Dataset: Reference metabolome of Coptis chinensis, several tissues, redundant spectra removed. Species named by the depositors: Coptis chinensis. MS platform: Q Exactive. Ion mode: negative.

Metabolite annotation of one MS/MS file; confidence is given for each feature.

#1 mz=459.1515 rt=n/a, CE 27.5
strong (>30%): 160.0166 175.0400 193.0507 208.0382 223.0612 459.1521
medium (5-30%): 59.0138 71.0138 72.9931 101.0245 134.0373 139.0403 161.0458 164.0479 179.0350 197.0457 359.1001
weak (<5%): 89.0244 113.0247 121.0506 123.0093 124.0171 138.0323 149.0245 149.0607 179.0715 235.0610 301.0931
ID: C20H27O12-; most likely C20H28O12 as [M-H]-. No structure assigned.
Fragment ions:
- 59.0138 C2H3O2-
- 71.0138 C3H3O2-
- 72.9931 C2HO3-
- 101.0245 C4H5O3-
- 134.0373 C8H6O2-•
- 139.0403 C7H7O3-
- 161.0458 C6H9O5-
- 164.0479 C9H8O3-•
- 175.0400 C10H7O3-
- 179.0350 C9H7O4-
- 193.0507 C10H9O4-
- 197.0457 C9H9O5-
- 208.0382 C10H8O5-•
- 223.0612 C11H11O5-
- 359.1001 C15H19O10-
- 459.1521 C20H27O12- (precursor)
Possible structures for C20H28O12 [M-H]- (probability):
- COc1cc(C=CC(=O)OCC2OC(OCC(O)C(O)CO)C(O)C(O)C2O)ccc1O (in silico) 0.19
- not listed 0.81

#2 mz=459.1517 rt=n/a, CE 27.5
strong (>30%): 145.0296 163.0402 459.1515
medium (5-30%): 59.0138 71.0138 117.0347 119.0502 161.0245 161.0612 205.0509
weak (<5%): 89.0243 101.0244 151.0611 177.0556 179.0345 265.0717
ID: C20H27O12-; most likely C20H28O12 as [M-H]-. No structure assigned. Class: Fatty Acyls.
Fragment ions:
- 59.0138 C2H3O2-
- 71.0138 C3H3O2-
- 89.0243 C3H5O3-
- 117.0347 C8H5O-
- 119.0502 C8H7O-
- 145.0296 C9H5O2-
- 161.0245 C9H5O3-
- 161.0612 C10H9O2-
- 163.0402 C9H7O3-
- 177.0556 C10H9O3-
- 205.0509 C11H9O4-
- 265.0717 C13H13O6-
- 459.1515 C20H27O12- (precursor)
Possible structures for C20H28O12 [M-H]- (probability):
- O=C(C=Cc1ccc(O)cc1)OCC1OC(OCC(O)C(O)C(O)CO)C(O)C(O)C1O (in silico) 0.22
- not listed 0.78

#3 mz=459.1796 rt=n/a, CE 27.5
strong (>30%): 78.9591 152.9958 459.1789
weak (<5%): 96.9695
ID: No confident match or formula.

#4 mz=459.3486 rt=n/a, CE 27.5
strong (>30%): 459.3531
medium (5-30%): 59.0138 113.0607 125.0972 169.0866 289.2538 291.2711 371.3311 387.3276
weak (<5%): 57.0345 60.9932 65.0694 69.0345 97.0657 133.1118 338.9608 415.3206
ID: No confident match or formula.

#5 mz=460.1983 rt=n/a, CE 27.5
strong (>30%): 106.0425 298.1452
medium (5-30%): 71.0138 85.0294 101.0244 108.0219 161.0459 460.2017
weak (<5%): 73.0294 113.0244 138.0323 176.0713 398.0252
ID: C24H30NO8-; most likely C24H31NO8 as [M-H]-. No structure assigned. Class: Isoquinolines and derivatives.
Fragment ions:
- 71.0138 C3H3O2-
- 85.0294 C4H5O2-
- 101.0244 C4H5O3-
- 106.0425 C7H6O-•
- 113.0244 C5H5O3-
- 161.0459 C6H9O5-
- 298.1452 C18H20NO3-
- 460.2017 C24H30NO8- (precursor)

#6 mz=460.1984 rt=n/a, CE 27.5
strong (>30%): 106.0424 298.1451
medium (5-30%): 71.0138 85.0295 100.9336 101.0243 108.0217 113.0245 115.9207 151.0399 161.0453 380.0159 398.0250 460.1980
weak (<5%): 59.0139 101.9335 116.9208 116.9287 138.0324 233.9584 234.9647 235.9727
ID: C24H30NO8-; most likely C24H31NO8 as [M-H]-. No structure assigned. Class: Isoquinolines and derivatives.
Fragment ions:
- 71.0138 C3H3O2-
- 85.0295 C4H5O2-
- 101.0243 C4H5O3-
- 106.0424 C7H6O-•
- 108.0217 C6H4O2-•
- 113.0245 C5H5O3-
- 151.0399 C8H7O3-
- 161.0453 C6H9O5-
- 298.1451 C18H20NO3-
- 460.1980 C24H30NO8- (precursor)

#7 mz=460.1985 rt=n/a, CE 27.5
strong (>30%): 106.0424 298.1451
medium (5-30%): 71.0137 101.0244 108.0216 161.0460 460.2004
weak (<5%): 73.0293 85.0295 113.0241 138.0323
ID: C24H30NO8-; most likely C24H31NO8 as [M-H]-. No structure assigned.
Fragment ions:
- 71.0137 C3H3O2-
- 85.0295 C4H5O2-
- 101.0244 C4H5O3-
- 106.0424 C7H6O-•
- 161.0460 C6H9O5-
- 298.1451 C18H20NO3-
- 460.2004 C24H30NO8- (precursor)

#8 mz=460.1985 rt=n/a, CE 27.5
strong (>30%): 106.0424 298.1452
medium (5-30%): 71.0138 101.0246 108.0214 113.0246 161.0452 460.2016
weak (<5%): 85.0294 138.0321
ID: C24H30NO8-; most likely C24H31NO8 as [M-H]-. No structure assigned.
Fragment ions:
- 71.0138 C3H3O2-
- 85.0294 C4H5O2-
- 101.0246 C4H5O3-
- 106.0424 C7H6O-•
- 113.0246 C5H5O3-
- 161.0452 C6H9O5-
- 298.1452 C18H20NO3-
- 460.2016 C24H30NO8- (precursor)

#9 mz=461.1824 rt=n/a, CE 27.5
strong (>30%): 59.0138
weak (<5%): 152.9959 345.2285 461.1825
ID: Unassigned.

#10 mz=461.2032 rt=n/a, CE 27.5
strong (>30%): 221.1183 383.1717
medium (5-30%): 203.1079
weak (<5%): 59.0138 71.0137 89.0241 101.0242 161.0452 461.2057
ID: Composition C21H33O11-; not identified further.
Fragment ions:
- 59.0138 C2H3O2-
- 71.0137 C3H3O2-
- 203.1079 C13H15O2-
- 221.1183 C13H17O3-
- 383.1717 C19H27O8- (loss of C2H6O3)
- 461.2057 C21H33O11- (precursor)

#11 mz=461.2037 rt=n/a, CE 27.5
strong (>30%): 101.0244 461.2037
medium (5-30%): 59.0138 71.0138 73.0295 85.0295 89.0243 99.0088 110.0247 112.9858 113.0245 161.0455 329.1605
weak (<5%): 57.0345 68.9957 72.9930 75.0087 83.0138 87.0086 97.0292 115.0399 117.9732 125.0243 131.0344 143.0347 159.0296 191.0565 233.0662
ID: Composition C21H33O11-; not identified further.
Fragment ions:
- 59.0138 C2H3O2-
- 71.0138 C3H3O2-
- 73.0295 C3H5O2-
- 83.0138 C4H3O2-
- 85.0295 C4H5O2-
- 89.0243 C3H5O3-
- 97.0292 C5H5O2-
- 99.0088 C4H3O3-
- 101.0244 C4H5O3-
- 113.0245 C5H5O3-
- 115.0399 C5H7O3-
- 125.0243 C6H5O3-
- 159.0296 C6H7O5-
- 161.0455 C6H9O5-
- 191.0565 C7H11O6-
- 329.1605 C16H25O7-
- 461.2037 C21H33O11- (precursor)

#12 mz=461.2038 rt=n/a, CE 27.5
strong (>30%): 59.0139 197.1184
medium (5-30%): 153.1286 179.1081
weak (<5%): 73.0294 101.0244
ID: Composition C21H33O11-; not identified further.
Fragment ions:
- 59.0139 C2H3O2-
- 73.0294 C3H5O2-
- 153.1286 C10H17O-
- 179.1081 C11H15O2-
- 197.1184 C11H17O3-

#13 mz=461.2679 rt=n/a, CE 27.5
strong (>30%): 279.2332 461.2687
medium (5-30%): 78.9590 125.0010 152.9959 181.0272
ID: C23H42O7P-; most likely C23H43O7P as [M-H]-. No structure assigned.
Fragment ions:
- 78.9590 O3P-
- 125.0010 C2H6O4P-
- 152.9959 C3H6O5P-
- 181.0272 C5H10O5P-
- 279.2332 C18H31O2-
- 461.2687 C23H42O7P- (precursor)
Possible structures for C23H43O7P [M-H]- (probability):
- CCCCCC=CCC=CCCCCCCCC(=O)OCC(O)COP(=O)(O)OCC 0.50
- CCCCCC=CCC=CCCCCCCCC(=O)OC(CO)COP(=O)(O)OCC (in silico) 0.04
- not listed 0.46

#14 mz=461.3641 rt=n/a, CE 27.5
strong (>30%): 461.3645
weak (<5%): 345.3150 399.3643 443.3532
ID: C29H49O4-; most likely C29H50O4 as [M-H]-. No structure assigned.
Fragment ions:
- 399.3643 C28H47O- (loss of CH2O3)
- 443.3532 C29H47O3- (loss of H2O)
- 461.3645 C29H49O4- (precursor)
Possible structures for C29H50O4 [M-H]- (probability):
- CCC(CCC(C)C1CCC2C3C(CCC12C)C1(C)CCC(O)CC1(O)C3C(=O)O)C(C)C (in silico) 0.15
- CCC(CCC(C)C1CCC2C(CC(=O)O)C(C3(C)CCC(O)CC3=O)CCC12C)C(C)C (in silico) 0.04
- not listed 0.81

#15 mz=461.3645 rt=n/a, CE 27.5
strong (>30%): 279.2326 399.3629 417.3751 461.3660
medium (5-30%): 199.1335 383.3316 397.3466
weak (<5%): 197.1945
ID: Composition C29H49O4-; not identified further.
Fragment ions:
- 199.1335 C11H19O3-
- 279.2326 C18H31O2-
- 383.3316 C27H43O- (loss of C2H6O3)
- 397.3466 C28H45O- (loss of CH2O2 + H2O)
- 399.3629 C28H47O- (loss of CH2O3)
- 417.3751 C28H49O2- (loss of CO2)
- 461.3660 C29H49O4- (precursor)

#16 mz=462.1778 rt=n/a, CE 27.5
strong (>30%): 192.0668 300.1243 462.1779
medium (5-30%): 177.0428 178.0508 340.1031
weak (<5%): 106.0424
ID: C23H28NO9-; most likely C23H29NO9 as [M-H]-. No structure assigned.
Fragment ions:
- 177.0428 C9H7NO3-•
- 178.0508 C9H8NO3-
- 192.0668 C10H10NO3-
- 300.1243 C17H18NO4-
- 340.1031 C15H18NO8-
- 462.1779 C23H28NO9- (precursor)

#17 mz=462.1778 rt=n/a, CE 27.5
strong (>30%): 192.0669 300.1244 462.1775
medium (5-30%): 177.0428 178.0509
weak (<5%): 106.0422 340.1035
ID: C23H28NO9-; most likely C23H29NO9 as [M-H]-. No structure assigned.
Fragment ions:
- 178.0509 C9H8NO3-
- 192.0669 C10H10NO3-
- 300.1244 C17H18NO4-
- 462.1775 C23H28NO9- (precursor)

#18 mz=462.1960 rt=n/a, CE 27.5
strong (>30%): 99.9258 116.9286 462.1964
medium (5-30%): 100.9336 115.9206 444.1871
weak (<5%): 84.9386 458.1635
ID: Not annotated.

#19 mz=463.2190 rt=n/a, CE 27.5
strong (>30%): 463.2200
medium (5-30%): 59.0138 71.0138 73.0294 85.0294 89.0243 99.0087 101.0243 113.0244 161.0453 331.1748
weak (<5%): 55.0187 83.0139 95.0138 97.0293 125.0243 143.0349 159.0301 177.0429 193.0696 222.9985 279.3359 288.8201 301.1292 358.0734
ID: C21H35O11-; most likely C21H36O11 as [M-H]-. No structure assigned. Class: Prenol lipids.
Fragment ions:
- 59.0138 C2H3O2-
- 71.0138 C3H3O2-
- 73.0294 C3H5O2-
- 83.0139 C4H3O2-
- 85.0294 C4H5O2-
- 89.0243 C3H5O3-
- 99.0087 C4H3O3-
- 101.0243 C4H5O3-
- 113.0244 C5H5O3-
- 143.0349 C6H7O4-
- 159.0301 C6H7O5-
- 161.0453 C6H9O5-
- 463.2200 C21H35O11- (precursor)

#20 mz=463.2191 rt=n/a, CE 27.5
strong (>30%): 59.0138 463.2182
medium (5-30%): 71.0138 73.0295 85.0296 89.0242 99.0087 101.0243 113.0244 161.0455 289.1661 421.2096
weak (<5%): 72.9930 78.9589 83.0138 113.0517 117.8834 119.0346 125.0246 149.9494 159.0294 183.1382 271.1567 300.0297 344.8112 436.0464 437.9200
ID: C21H35O11-; most likely C21H36O11 as [M-H]-. No structure assigned.
Fragment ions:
- 59.0138 C2H3O2-
- 71.0138 C3H3O2-
- 73.0295 C3H5O2-
- 85.0296 C4H5O2-
- 89.0242 C3H5O3-
- 99.0087 C4H3O3-
- 101.0243 C4H5O3-
- 113.0244 C5H5O3-
- 119.0346 C4H7O4-
- 159.0294 C6H7O5-
- 161.0455 C6H9O5-
- 289.1661 C14H25O6-
- 421.2096 C19H33O10- (loss of C2H2O)
- 463.2182 C21H35O11- (precursor)

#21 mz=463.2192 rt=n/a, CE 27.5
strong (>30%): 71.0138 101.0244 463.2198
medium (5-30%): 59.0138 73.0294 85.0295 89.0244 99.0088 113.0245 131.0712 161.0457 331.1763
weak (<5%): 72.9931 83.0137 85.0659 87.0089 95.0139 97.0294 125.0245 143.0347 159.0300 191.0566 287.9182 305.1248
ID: C21H35O11-; most likely C21H36O11 as [M-H]-. No structure assigned.
Fragment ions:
- 59.0138 C2H3O2-
- 71.0138 C3H3O2-
- 73.0294 C3H5O2-
- 83.0137 C4H3O2-
- 85.0295 C4H5O2-
- 89.0244 C3H5O3-
- 97.0294 C5H5O2-
- 99.0088 C4H3O3-
- 101.0244 C4H5O3-
- 113.0245 C5H5O3-
- 131.0712 C6H11O3-
- 143.0347 C6H7O4-
- 159.0300 C6H7O5-
- 161.0457 C6H9O5-
- 331.1763 C16H27O7-
- 463.2198 C21H35O11- (precursor)

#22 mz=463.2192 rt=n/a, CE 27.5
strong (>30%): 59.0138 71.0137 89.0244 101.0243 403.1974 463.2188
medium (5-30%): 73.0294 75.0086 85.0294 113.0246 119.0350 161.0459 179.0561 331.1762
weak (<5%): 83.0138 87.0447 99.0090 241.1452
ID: C21H35O11-; most likely C19H32O9 as [M+CH3COO]-. No structure assigned.
Fragment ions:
- 59.0138 C2H3O2-
- 71.0137 C3H3O2-
- 73.0294 C3H5O2-
- 75.0086 C2H3O3-
- 85.0294 C4H5O2-
- 89.0244 C3H5O3-
- 101.0243 C4H5O3-
- 113.0246 C5H5O3-
- 119.0350 C4H7O4-
- 161.0459 C6H9O5-
- 179.0561 C6H11O6-
- 331.1762 C16H27O7-
- 403.1974 C19H31O9- (loss of C2H4O2)
- 463.2188 C21H35O11- (precursor)
